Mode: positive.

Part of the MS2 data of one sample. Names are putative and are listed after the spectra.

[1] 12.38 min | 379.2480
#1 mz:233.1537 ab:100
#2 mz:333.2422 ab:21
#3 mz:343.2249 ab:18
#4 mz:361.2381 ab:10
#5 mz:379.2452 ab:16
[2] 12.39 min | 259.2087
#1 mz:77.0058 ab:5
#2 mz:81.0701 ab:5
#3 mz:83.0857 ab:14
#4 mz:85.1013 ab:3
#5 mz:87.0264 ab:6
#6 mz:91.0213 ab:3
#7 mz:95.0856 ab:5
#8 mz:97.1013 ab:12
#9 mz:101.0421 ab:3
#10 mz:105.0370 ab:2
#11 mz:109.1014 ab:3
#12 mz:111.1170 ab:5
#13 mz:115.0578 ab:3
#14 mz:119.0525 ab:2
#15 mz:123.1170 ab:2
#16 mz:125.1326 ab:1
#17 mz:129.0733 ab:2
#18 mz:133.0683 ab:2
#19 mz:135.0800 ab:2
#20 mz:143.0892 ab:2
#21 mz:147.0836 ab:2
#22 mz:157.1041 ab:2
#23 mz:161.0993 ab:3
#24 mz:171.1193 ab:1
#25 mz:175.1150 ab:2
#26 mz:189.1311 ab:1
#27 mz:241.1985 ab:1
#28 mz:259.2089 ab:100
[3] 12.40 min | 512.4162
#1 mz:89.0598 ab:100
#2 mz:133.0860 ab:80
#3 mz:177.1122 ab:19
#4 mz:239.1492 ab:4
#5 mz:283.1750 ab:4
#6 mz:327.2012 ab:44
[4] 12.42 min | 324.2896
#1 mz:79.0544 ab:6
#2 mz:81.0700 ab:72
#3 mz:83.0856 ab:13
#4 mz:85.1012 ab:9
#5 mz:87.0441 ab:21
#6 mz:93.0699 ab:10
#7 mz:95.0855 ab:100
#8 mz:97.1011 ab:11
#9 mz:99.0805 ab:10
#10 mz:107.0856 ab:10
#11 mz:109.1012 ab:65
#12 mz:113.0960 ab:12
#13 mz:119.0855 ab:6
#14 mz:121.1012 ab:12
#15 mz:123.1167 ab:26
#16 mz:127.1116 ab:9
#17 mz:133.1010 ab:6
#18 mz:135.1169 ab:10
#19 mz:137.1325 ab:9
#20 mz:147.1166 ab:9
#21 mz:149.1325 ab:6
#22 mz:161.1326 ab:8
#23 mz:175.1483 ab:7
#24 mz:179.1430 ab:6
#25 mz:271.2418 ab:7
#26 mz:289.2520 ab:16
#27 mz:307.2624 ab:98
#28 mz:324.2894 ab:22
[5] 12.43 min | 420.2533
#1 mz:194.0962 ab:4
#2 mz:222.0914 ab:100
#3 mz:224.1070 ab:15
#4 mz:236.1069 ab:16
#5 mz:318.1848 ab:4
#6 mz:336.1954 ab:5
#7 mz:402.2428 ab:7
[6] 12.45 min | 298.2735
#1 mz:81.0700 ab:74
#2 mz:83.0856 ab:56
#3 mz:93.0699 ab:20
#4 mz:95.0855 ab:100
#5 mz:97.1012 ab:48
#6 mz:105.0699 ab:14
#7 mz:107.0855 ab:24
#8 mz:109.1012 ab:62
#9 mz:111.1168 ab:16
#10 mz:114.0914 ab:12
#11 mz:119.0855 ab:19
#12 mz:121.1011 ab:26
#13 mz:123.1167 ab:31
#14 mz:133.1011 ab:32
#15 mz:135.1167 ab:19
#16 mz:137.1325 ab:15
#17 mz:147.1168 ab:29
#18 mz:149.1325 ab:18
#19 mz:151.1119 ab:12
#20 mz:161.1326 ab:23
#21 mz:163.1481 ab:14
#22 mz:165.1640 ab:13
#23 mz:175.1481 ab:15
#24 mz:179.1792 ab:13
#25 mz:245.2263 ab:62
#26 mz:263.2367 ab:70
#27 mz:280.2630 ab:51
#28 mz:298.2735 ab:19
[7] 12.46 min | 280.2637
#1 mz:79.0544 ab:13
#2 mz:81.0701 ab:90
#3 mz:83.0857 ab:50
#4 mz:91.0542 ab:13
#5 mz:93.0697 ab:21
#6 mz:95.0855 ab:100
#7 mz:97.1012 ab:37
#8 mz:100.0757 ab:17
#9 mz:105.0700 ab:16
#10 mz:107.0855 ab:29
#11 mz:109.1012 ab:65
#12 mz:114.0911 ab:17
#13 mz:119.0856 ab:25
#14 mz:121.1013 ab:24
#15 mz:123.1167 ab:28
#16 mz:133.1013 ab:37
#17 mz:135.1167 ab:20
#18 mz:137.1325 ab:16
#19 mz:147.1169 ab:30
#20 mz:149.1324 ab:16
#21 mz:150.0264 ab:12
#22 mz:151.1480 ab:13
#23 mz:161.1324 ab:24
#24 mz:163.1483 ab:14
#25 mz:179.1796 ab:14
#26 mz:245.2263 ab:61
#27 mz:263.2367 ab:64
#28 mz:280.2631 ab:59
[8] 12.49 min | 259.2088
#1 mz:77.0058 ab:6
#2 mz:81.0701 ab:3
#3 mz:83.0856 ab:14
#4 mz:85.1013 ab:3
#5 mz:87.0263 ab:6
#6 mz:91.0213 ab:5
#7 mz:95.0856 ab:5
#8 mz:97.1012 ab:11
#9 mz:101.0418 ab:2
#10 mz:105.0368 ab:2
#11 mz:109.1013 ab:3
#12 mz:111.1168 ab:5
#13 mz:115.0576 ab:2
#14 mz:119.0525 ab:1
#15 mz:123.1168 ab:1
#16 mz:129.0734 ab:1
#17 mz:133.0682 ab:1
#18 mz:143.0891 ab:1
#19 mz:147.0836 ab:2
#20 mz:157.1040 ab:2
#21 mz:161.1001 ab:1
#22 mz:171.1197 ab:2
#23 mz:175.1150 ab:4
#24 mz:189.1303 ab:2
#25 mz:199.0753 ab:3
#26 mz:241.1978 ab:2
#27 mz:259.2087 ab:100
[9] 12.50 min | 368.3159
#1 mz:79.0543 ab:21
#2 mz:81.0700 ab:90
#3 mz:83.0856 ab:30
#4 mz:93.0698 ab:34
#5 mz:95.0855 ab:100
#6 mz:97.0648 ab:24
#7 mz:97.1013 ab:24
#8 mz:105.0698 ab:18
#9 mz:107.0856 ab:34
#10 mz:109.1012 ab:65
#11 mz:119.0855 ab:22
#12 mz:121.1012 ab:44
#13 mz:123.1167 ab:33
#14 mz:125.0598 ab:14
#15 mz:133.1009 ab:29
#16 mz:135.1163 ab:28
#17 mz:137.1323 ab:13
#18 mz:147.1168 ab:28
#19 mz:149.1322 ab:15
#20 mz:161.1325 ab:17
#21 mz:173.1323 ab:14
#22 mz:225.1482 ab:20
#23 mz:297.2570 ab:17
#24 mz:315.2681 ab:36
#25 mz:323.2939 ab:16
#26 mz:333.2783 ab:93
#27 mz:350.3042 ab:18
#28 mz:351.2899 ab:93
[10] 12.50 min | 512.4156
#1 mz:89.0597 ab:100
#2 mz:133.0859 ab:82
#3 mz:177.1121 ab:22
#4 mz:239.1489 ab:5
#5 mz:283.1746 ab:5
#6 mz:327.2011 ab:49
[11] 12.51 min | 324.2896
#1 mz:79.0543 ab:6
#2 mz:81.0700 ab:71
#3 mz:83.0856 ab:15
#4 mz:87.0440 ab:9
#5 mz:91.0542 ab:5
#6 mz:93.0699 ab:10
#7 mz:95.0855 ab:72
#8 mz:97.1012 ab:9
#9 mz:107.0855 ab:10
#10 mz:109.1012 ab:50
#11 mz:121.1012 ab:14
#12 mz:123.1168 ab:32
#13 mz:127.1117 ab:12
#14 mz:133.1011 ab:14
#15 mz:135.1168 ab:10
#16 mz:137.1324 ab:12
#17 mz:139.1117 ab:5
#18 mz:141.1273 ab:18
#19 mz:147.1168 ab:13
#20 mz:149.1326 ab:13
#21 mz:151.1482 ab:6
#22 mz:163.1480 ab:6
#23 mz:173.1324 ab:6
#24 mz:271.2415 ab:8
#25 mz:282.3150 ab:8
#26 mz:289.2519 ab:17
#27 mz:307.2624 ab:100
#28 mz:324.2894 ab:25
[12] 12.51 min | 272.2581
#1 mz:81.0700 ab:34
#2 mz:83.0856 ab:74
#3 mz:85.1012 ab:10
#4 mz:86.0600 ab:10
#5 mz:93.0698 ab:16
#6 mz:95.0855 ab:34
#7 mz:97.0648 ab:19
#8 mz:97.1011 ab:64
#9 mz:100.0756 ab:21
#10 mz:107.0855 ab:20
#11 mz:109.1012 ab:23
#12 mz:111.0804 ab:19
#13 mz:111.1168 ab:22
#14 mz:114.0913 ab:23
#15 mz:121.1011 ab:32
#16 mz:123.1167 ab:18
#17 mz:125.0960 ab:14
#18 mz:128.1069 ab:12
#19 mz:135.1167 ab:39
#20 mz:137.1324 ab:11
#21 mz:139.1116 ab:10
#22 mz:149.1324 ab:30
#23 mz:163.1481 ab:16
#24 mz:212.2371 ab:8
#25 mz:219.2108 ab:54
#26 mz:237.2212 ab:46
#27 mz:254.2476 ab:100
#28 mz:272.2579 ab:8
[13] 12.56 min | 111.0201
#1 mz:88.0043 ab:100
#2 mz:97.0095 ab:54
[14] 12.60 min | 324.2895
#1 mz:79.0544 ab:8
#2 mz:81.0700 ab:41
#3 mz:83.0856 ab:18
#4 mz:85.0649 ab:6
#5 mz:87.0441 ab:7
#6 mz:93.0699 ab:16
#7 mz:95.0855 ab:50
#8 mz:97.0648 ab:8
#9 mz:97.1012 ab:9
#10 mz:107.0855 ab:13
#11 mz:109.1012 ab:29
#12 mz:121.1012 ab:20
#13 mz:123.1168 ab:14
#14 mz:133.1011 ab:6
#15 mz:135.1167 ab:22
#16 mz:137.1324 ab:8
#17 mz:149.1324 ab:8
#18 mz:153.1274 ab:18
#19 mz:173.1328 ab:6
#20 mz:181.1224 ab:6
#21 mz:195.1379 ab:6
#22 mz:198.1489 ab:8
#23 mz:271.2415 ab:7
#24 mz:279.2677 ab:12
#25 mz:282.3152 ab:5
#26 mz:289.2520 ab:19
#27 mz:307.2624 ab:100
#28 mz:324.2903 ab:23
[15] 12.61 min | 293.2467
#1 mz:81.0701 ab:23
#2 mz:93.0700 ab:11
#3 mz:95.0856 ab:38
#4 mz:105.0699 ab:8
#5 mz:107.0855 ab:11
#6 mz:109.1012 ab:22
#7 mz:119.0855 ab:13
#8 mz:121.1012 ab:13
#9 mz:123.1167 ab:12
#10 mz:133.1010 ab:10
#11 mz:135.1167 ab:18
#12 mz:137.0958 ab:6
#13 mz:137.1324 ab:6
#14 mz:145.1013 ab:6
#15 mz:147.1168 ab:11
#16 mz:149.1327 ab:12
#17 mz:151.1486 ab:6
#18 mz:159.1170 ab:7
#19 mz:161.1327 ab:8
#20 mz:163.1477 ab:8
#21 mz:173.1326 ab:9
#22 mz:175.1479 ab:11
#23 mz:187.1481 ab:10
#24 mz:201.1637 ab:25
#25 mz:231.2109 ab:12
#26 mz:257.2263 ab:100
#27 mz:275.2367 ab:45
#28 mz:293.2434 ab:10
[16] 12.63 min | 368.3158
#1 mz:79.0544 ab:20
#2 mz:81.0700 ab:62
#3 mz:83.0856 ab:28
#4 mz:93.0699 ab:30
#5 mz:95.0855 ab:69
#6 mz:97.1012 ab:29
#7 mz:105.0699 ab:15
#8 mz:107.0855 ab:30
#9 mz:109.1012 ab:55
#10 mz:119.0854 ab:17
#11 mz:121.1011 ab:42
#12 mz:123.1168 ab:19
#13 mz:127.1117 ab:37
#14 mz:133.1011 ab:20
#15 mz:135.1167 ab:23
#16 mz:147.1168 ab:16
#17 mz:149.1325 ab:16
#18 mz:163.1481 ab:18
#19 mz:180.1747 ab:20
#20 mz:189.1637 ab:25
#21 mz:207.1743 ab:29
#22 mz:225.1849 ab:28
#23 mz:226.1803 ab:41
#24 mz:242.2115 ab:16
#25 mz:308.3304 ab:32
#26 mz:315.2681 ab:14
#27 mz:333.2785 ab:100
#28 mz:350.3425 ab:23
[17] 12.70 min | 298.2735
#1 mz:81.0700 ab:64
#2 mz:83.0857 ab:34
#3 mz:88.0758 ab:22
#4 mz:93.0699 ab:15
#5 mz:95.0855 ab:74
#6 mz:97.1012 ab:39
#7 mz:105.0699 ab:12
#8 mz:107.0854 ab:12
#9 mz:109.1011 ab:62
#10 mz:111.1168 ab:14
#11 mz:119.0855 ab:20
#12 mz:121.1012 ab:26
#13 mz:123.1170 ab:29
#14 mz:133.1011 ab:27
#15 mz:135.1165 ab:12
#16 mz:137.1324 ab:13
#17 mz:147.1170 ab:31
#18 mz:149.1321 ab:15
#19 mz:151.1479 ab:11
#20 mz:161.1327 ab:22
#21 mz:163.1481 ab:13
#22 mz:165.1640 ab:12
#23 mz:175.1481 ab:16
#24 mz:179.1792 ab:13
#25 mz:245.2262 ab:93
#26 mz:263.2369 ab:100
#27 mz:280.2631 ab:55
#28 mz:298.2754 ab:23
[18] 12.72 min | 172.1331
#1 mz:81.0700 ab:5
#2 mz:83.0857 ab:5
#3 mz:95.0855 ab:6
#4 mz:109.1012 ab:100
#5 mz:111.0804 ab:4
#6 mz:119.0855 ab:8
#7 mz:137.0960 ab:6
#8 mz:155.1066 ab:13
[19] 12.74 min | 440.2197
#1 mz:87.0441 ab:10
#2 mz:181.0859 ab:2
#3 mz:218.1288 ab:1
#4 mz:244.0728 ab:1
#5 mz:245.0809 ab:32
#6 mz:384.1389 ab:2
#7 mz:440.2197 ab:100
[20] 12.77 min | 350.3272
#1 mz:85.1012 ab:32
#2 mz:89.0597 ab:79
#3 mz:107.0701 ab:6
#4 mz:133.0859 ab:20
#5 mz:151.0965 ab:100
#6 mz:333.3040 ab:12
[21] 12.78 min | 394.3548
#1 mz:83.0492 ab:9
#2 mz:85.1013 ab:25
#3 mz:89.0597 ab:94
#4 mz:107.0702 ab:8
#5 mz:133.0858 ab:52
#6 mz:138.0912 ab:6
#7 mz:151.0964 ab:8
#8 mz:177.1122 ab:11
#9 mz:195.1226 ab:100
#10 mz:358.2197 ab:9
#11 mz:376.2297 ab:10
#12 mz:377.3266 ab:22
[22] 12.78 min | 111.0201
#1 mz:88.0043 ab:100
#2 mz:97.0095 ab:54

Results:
1 (379.2480): Ion C22H35O5+, likely [M+H]+ of C22H34O5; structure open. Class: Organooxygen compounds.
Assigned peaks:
  379.2452 C22H35O5+ precursor
  361.2381 C22H33O4+ (loss of H2O)
  343.2249 C22H31O3+ (loss of 2 H2O)
  333.2422 C21H33O3+ (loss of CH2O2)
  233.1537 C15H21O2+
2 (259.2087): Ion C15H31OS+, likely [M+H]+ of C15H30OS; structure open.
Assigned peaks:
  259.2089 C15H31OS+ precursor
  241.1985 C15H29S+ (loss of H2O)
  189.1311 C10H21OS+ (loss of C5H10)
  175.1150 C9H19OS+ (loss of C6H12)
  171.1193 C10H19S+ (loss of C5H12O)
  161.0993 C8H17OS+ (loss of C7H14)
  157.1041 C9H17S+
  147.0836 C7H15OS+
  143.0892 C8H15S+
  133.0683 C6H13OS+
  129.0733 C7H13S+
  125.1326 C9H17+
  123.1170 C9H15+
  119.0525 C5H11OS+
  115.0578 C6H11S+
  111.1170 C8H15+
  109.1014 C8H13+
  105.0370 C4H9OS+
  101.0421 C5H9S+
  97.1013 C7H13+
  95.0856 C7H11+
  91.0213 C3H7OS+
  87.0264 C4H7S+
  85.1013 C6H13+
  83.0857 C6H11+
  81.0701 C6H9+
  77.0058 C2H5OS+
3 (512.4162): Ion C26H58NO8+, likely [M+NH4]+ of C26H54O8; structure open. Class: Organooxygen compounds.
Assigned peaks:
  327.2012 C14H31O8+
  283.1750 C12H27O7+
  239.1492 C10H23O6+
  177.1122 C8H17O4+
  133.0860 C6H13O3+
  89.0598 C4H9O2+
Candidates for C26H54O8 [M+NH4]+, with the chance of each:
  0.30 Dodecylheptaglycol, CCCCCCCCCCCCOCCOCCOCCOCCOCCOCCOCCO
  0.05 CCCCCCCCCCC(C)OCCOCCOCCOCCOCCOCCOCCO (in silico)
  0.65 not listed
4 (324.2896): Composition C20H38NO2+; not identified further. (p = 1.00).
Assigned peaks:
  324.2894 C20H38NO2+ precursor
  307.2624 C20H35O2+ (loss of NH3)
  289.2520 C20H33O+ (loss of H2O + NH3)
  271.2418 C20H31+ (loss of 2 H2O + NH3)
  179.1430 C12H19O+
  175.1483 C13H19+
  161.1326 C12H17+
  149.1325 C11H17+
  147.1166 C11H15+
  137.1325 C10H17+
  135.1169 C10H15+
  133.1010 C10H13+
  127.1116 C8H15O+
  123.1167 C9H15+
  121.1012 C9H13+
  119.0855 C9H11+
  113.0960 C7H13O+
  109.1012 C8H13+
  107.0856 C8H11+
  99.0805 C6H11O+
  97.1011 C7H13+
  95.0855 C7H11+
  93.0699 C7H9+
  87.0441 C4H7O2+
  85.1012 C6H13+
  83.0856 C6H11+
  81.0700 C6H9+
  79.0544 C6H7+
5 (420.2533): Composition C27H34NO3+; not identified further.
Assigned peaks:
  402.2428 C27H32NO2+ (loss of H2O)
  336.1954 C22H26NO2+ (loss of C5H8O)
  318.1848 C22H24NO+
  236.1069 C16H14NO+
  224.1070 C15H14NO+
  222.0914 C15H12NO+
  194.0962 C14H12N+
6 (298.2735): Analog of FA 18:2; mass difference +17.0265, +H3N. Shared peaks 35, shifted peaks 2. Ion formula C18H36NO2+. Most simply ammonia added, most simply the ammonium adduct of the same compound, position undetermined. The formula is firmer than the structure.
Assigned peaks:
  298.2735 C18H36NO2+ precursor
  280.2630 C18H34NO+ (loss of H2O)
  263.2367 C18H31O+ (loss of H2O + NH3)
  245.2263 C18H29+ (loss of 2 H2O + NH3)
  179.1792 C13H23+
  165.1640 C12H21+
  163.1481 C12H19+
  161.1326 C12H17+
  151.1119 C10H15O+
  149.1325 C11H17+
  147.1168 C11H15+
  137.1325 C10H17+
  135.1167 C10H15+
  133.1011 C10H13+
  123.1167 C9H15+
  121.1011 C9H13+
  119.0855 C9H11+
  114.0914 C6H12NO+
  111.1168 C8H15+
  109.1012 C8H13+
  107.0855 C8H11+
  105.0699 C8H9+
  97.1012 C7H13+
  95.0855 C7H11+
  93.0699 C7H9+
  83.0856 C6H11+
  81.0700 C6H9+
7 (280.2637): Composition C18H34NO+; not identified further. Class: Fatty Acyls. (p = 0.99).
Assigned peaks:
  280.2631 C18H34NO+ precursor
  263.2367 C18H31O+ (loss of NH3)
  245.2263 C18H29+ (loss of H2O + NH3)
  179.1796 C13H23+
  163.1483 C12H19+
  151.1480 C11H19+
  149.1324 C11H17+
  147.1169 C11H15+
  137.1325 C10H17+
  135.1167 C10H15+
  133.1013 C10H13+
  123.1167 C9H15+
  121.1013 C9H13+
  119.0856 C9H11+
  114.0911 C6H12NO+
  109.1012 C8H13+
  107.0855 C8H11+
  105.0700 C8H9+
  100.0757 C5H10NO+
  97.1012 C7H13+
  95.0855 C7H11+
  93.0697 C7H9+
  91.0542 C7H7+
  83.0857 C6H11+
  81.0701 C6H9+
  79.0544 C6H7+
8 (259.2088): Ion C15H31OS+, likely [M+H]+ of C15H30OS; structure open.
Assigned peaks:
  259.2087 C15H31OS+ precursor
  241.1978 C15H29S+ (loss of H2O)
  189.1303 C10H21OS+ (loss of C5H10)
  175.1150 C9H19OS+ (loss of C6H12)
  171.1197 C10H19S+ (loss of C5H12O)
  161.1001 C8H17OS+ (loss of C7H14)
  157.1040 C9H17S+
  147.0836 C7H15OS+
  143.0891 C8H15S+
  133.0682 C6H13OS+
  129.0734 C7H13S+
  123.1168 C9H15+
  119.0525 C5H11OS+
  115.0576 C6H11S+
  111.1168 C8H15+
  109.1013 C8H13+
  105.0368 C4H9OS+
  101.0418 C5H9S+
  97.1012 C7H13+
  95.0856 C7H11+
  91.0213 C3H7OS+
  87.0263 C4H7S+
  85.1013 C6H13+
  83.0856 C6H11+
  81.0701 C6H9+
  77.0058 C2H5OS+
9 (368.3159): Ion C22H42NO3+, likely [M+NH4]+ of C22H38O3; structure open. (p = 0.93).
Assigned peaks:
  351.2899 C22H39O3+ (loss of NH3)
  350.3042 C22H40NO2+ (loss of H2O)
  333.2783 C22H37O2+ (loss of H2O + NH3)
  323.2939 C21H39O2+ (loss of CH3NO)
  315.2681 C22H35O+ (loss of 2 H2O + NH3)
  297.2570 C22H33+ (loss of H9NO3)
  225.1482 C13H21O3+
  173.1323 C13H17+
  161.1325 C12H17+
  149.1322 C11H17+
  147.1168 C11H15+
  137.1323 C10H17+
  135.1163 C10H15+
  133.1009 C10H13+
  125.0598 C7H9O2+
  123.1167 C9H15+
  121.1012 C9H13+
  119.0855 C9H11+
  109.1012 C8H13+
  107.0856 C8H11+
  105.0698 C8H9+
  97.1013 C7H13+
  97.0648 C6H9O+
  95.0855 C7H11+
  93.0698 C7H9+
  83.0856 C6H11+
  81.0700 C6H9+
  79.0543 C6H7+
Candidates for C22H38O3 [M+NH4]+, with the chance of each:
  0.11 3,4-Dimethyl-5-pentyl-2-furanundecanoic acid, CCCCCc1oc(CCCCCCCCCCC(=O)O)c(C)c1C
  0.03 11-(5-hexyl-4-methylfuran-2-yl)undecanoic acid, CCCCCCc1oc(CCCCCCCCCCC(=O)O)cc1C
  0.86 not listed
10 (512.4156): Ion C26H58NO8+, likely [M+NH4]+ of C26H54O8; structure open. Class: Organooxygen compounds. (p = 0.96).
Assigned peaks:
  327.2011 C14H31O8+
  283.1746 C12H27O7+
  239.1489 C10H23O6+
  177.1121 C8H17O4+
  133.0859 C6H13O3+
  89.0597 C4H9O2+
Candidates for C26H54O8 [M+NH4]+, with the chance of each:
  0.30 Dodecylheptaglycol, CCCCCCCCCCCCOCCOCCOCCOCCOCCOCCOCCO
  0.05 CCCCCCCCCCC(C)OCCOCCOCCOCCOCCOCCOCCO (in silico)
  0.65 not listed
11 (324.2896): Composition C20H38NO2+; not identified further. (p = 1.00).
Assigned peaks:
  324.2894 C20H38NO2+ precursor
  307.2624 C20H35O2+ (loss of NH3)
  289.2519 C20H33O+ (loss of H2O + NH3)
  271.2415 C20H31+ (loss of 2 H2O + NH3)
  173.1324 C13H17+
  163.1480 C12H19+
  151.1482 C11H19+
  149.1326 C11H17+
  147.1168 C11H15+
  141.1273 C9H17O+
  139.1117 C9H15O+
  137.1324 C10H17+
  135.1168 C10H15+
  133.1011 C10H13+
  127.1117 C8H15O+
  123.1168 C9H15+
  121.1012 C9H13+
  109.1012 C8H13+
  107.0855 C8H11+
  97.1012 C7H13+
  95.0855 C7H11+
  93.0699 C7H9+
  91.0542 C7H7+
  87.0440 C4H7O2+
  83.0856 C6H11+
  81.0700 C6H9+
  79.0543 C6H7+
12 (272.2581): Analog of 16-hydroxypalmitic acid (O=C(O)CCCCCCCCCCCCCCCO); mass difference -0.9840, +HN -O. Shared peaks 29, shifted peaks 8. Ion C16H34NO2+, neutral C16H33NO2. Reads as O replaced by NH (such as acid to amide). The formula is firmer than the structure.
Assigned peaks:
  272.2579 C16H34NO2+ precursor
  254.2476 C16H32NO+ (loss of H2O)
  237.2212 C16H29O+ (loss of H2O + NH3)
  219.2108 C16H27+ (loss of 2 H2O + NH3)
  149.1324 C11H17+
  139.1116 C9H15O+
  137.1324 C10H17+
  135.1167 C10H15+
  128.1069 C7H14NO+
  125.0960 C8H13O+
  123.1167 C9H15+
  121.1011 C9H13+
  114.0913 C6H12NO+
  111.1168 C8H15+
  111.0804 C7H11O+
  109.1012 C8H13+
  107.0855 C8H11+
  100.0756 C5H10NO+
  97.1011 C7H13+
  97.0648 C6H9O+
  95.0855 C7H11+
  93.0698 C7H9+
  85.1012 C6H13+
  83.0856 C6H11+
  81.0700 C6H9+
13 (111.0201): Unassigned.
14 (324.2895): Composition C20H38NO2+; not identified further. (p = 1.00).
Assigned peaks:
  324.2903 C20H38NO2+ precursor
  307.2624 C20H35O2+ (loss of NH3)
  289.2520 C20H33O+ (loss of H2O + NH3)
  279.2677 C19H35O+ (loss of CH3NO)
  271.2415 C20H31+ (loss of 2 H2O + NH3)
  198.1489 C11H20NO2+
  195.1379 C12H19O2+
  181.1224 C11H17O2+
  173.1328 C13H17+
  153.1274 C10H17O+
  149.1324 C11H17+
  137.1324 C10H17+
  135.1167 C10H15+
  133.1011 C10H13+
  123.1168 C9H15+
  121.1012 C9H13+
  109.1012 C8H13+
  107.0855 C8H11+
  97.1012 C7H13+
  97.0648 C6H9O+
  95.0855 C7H11+
  93.0699 C7H9+
  87.0441 C4H7O2+
  85.0649 C5H9O+
  83.0856 C6H11+
  81.0700 C6H9+
  79.0544 C6H7+
15 (293.2467): Composition C19H33O2+; not identified further. (p = 1.00).
Assigned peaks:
  275.2367 C19H31O+ (loss of H2O)
  257.2263 C19H29+ (loss of 2 H2O)
  231.2109 C17H27+ (loss of C2H6O2)
  175.1479 C13H19+
  163.1477 C12H19+
  161.1327 C12H17+
  159.1170 C12H15+
  151.1486 C11H19+
  149.1327 C11H17+
  147.1168 C11H15+
  145.1013 C11H13+
  137.1324 C10H17+
  137.0958 C9H13O+
  135.1167 C10H15+
  133.1010 C10H13+
  123.1167 C9H15+
  121.1012 C9H13+
  119.0855 C9H11+
  109.1012 C8H13+
  107.0855 C8H11+
  105.0699 C8H9+
  95.0856 C7H11+
  93.0700 C7H9+
  81.0701 C6H9+
16 (368.3158): Ion C22H42NO3+, likely [M+H]+ of C22H41NO3; structure open.
Assigned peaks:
  333.2785 C22H37O2+ (loss of H2O + NH3)
  315.2681 C22H35O+ (loss of 2 H2O + NH3)
  242.2115 C14H28NO2+
  226.1803 C13H24NO2+
  225.1849 C14H25O2+
  207.1743 C14H23O+
  189.1637 C14H21+
  180.1747 C12H22N+
  163.1481 C12H19+
  149.1325 C11H17+
  147.1168 C11H15+
  135.1167 C10H15+
  133.1011 C10H13+
  127.1117 C8H15O+
  123.1168 C9H15+
  121.1011 C9H13+
  119.0854 C9H11+
  109.1012 C8H13+
  107.0855 C8H11+
  105.0699 C8H9+
  97.1012 C7H13+
  95.0855 C7H11+
  93.0699 C7H9+
  83.0856 C6H11+
  81.0700 C6H9+
  79.0544 C6H7+
17 (298.2735): Composition C18H36NO2+; not identified further. Class: Fatty Acyls.
Assigned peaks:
  298.2754 C18H36NO2+ precursor
  280.2631 C18H34NO+ (loss of H2O)
  263.2369 C18H31O+ (loss of H2O + NH3)
  245.2262 C18H29+ (loss of 2 H2O + NH3)
  179.1792 C13H23+
  165.1640 C12H21+
  163.1481 C12H19+
  161.1327 C12H17+
  151.1479 C11H19+
  149.1321 C11H17+
  147.1170 C11H15+
  137.1324 C10H17+
  135.1165 C10H15+
  133.1011 C10H13+
  123.1170 C9H15+
  121.1012 C9H13+
  119.0855 C9H11+
  111.1168 C8H15+
  109.1011 C8H13+
  107.0854 C8H11+
  105.0699 C8H9+
  97.1012 C7H13+
  95.0855 C7H11+
  93.0699 C7H9+
  88.0758 C4H10NO+
  83.0857 C6H11+
  81.0700 C6H9+
18 (172.1331): Ion C9H18NO2+, likely [M+NH4]+ of C9H14O2; structure open. (p = 0.83).
Assigned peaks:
  155.1066 C9H15O2+ (loss of NH3)
  137.0960 C9H13O+ (loss of H2O + NH3)
  119.0855 C9H11+ (loss of 2 H2O + NH3)
  111.0804 C7H11O+ (loss of C2H7NO)
  109.1012 C8H13+ (loss of CH5NO2)
  95.0855 C7H11+ (loss of C2H7NO2)
  83.0857 C6H11+ (loss of C3H7NO2)
  81.0700 C6H9+ (loss of C3H9NO2)
19 (440.2197): Unknown.
20 (350.3272): Ion C19H44NO4+, likely [M+NH4]+ of C19H40O4; structure open. Class: Organooxygen compounds. (p = 0.92).
Assigned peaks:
  151.0965 C6H15O4+
  107.0701 C4H11O3+
  85.1012 C6H13+
Candidates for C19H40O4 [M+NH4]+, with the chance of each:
  0.50 2-[2-(2-tridecoxyethoxy)ethoxy]ethanol, CCCCCCCCCCCCCOCCOCCOCCO
  0.09 2-[2-(2-tridecan-2-yloxyethoxy)ethoxy]ethanol, CCCCCCCCCCCC(C)OCCOCCOCCO
  0.41 not listed
21 (394.3548): Ion C21H48NO5+, likely [M+NH4]+ of C21H44O5; structure open. Class: Organooxygen compounds.
Assigned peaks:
  377.3266 C21H45O5+ (loss of NH3)
  195.1226 C8H19O5+
  151.0964 C6H15O4+
  107.0702 C4H11O3+
  85.1013 C6H13+
  83.0492 C5H7O+
Candidates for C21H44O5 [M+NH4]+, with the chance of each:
  0.13 2-[2-[2-(2-tridecoxyethoxy)ethoxy]ethoxy]ethanol, CCCCCCCCCCCCCOCCOCCOCCOCCO
  0.06 2-[2-[2-(2-tridecan-7-yloxyethoxy)ethoxy]ethoxy]ethanol, CCCCCCC(CCCCCC)OCCOCCOCCOCCO
  0.04 CCCCCCCCCCCC(C)OCCOCCOCCOCCO (in silico)
  0.77 not listed
22 (111.0201): Not annotated.
